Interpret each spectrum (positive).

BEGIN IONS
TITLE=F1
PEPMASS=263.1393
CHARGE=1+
87.0443 2 C4H7O2+ loss of C10H12N2O
124.0755 2 C7H10NO+ loss of C7H9NO2
136.0757 1 C8H10NO+ loss of C6H9NO2
148.1118 2 C10H14N+ loss of C4H5NO3
161.0959 1
175.1110 2 C12H15O+ loss of C2H4N2O2
176.1072 34 C11H14NO+ loss of C3H5NO2
178.0859 1
190.1225 1
200.1068 2 C13H14NO+ loss of CH5NO2
202.1222 2 C13H16NO+ loss of CH3NO2
203.1059 1
204.1019 2 C12H14NO2+ loss of C2H5NO
217.1340 2 C13H17N2O+ loss of CH2O2
218.1178 3 C13H16NO2+ loss of CH3NO
219.1494 2 C13H19N2O+ loss of CO2
222.1123 1
228.1019 1 C14H14NO2+ loss of H2O + NH3
235.1457 2
245.1297 11
246.1129 4 C14H16NO3+ loss of NH3
263.1399 100 C14H19N2O3+ (precursor)
END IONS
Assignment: Ion formula C14H19N2O3+; adduct and structure open. (p = 0.99). Observed at 165 s.

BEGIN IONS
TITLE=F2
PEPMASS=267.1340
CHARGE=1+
110.0600 4 C6H8NO+ loss of C7H11NO3
124.0759 8 C7H10NO+ loss of C6H9NO3
138.0914 5 C8H12NO+ loss of C5H7NO3
151.0619 4 C8H9NO2+•
161.0954 4 C11H13O+ loss of C2H6N2O3
162.0919 4 C10H12NO+ loss of C3H7NO3
166.0862 5 C9H12NO2+ loss of C4H7NO2
176.1070 4 C11H14NO+ loss of C2H5NO3
178.1228 4 C11H16NO+ loss of C2H3NO3
180.1023 5 C10H14NO2+ loss of C3H5NO2
204.1024 6 C12H14NO2+ loss of CH5NO2
206.1177 5 C12H16NO2+ loss of CH3NO2
207.1161 4
208.0971 4 C11H14NO3+ loss of C2H5NO
221.1306 6
222.1127 14 C12H16NO3+ loss of CH3NO
231.1129 4 C13H15N2O2+ loss of 2 H2O
232.0968 7 C13H14NO3+ loss of H2O + NH3
239.1387 4 C12H19N2O3+ loss of CO
249.1244 23 C13H17N2O3+ loss of H2O
250.1064 20
267.1346 100 C13H19N2O4+ (precursor)
END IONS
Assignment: Ion formula C13H19N2O4+; adduct and structure open. (p = 0.99). Observed at 151 s.

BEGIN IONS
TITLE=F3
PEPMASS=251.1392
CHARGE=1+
124.0758 4 C7H10NO+ loss of C6H9NO2
136.0758 3 C8H10NO+ loss of C5H9NO2
138.0909 2 C8H12NO+ loss of C5H7NO2
140.0708 3 C7H10NO2+ loss of C6H9NO
148.0755 2 C9H10NO+ loss of C4H9NO2
150.0915 3 C9H12NO+ loss of C4H7NO2
160.0752 1 C10H10NO+ loss of C3H9NO2
164.1071 2 C10H14NO+ loss of C3H5NO2
168.1022 3 C9H14NO2+ loss of C4H5NO
178.1228 7 C11H16NO+ loss of C2H3NO2
187.0273 2
188.1073 3 C12H14NO+ loss of CH5NO2
190.1222 1 C12H16NO+ loss of CH3NO2
192.1022 4 C11H14NO2+ loss of C2H5NO
205.0386 3
205.1350 3
206.1178 19 C12H16NO2+ loss of CH3NO
216.1019 2 C13H14NO2+ loss of H2O + NH3
223.1439 2 C12H19N2O2+ loss of CO
233.1293 12 C13H17N2O2+ loss of H2O
234.1124 15 C13H16NO3+ loss of NH3
251.1393 100 C13H19N2O3+ (precursor)
END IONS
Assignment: Ion formula C13H19N2O3+; adduct and structure open. (p = 1.00). Observed at 147 s.

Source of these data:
Source given for the study: environmental samples
Instrument: Q Exactive
Sample: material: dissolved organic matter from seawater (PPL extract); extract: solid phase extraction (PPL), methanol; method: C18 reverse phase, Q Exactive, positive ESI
Dataset: Lab ETNP 2017 and 2018
Accession: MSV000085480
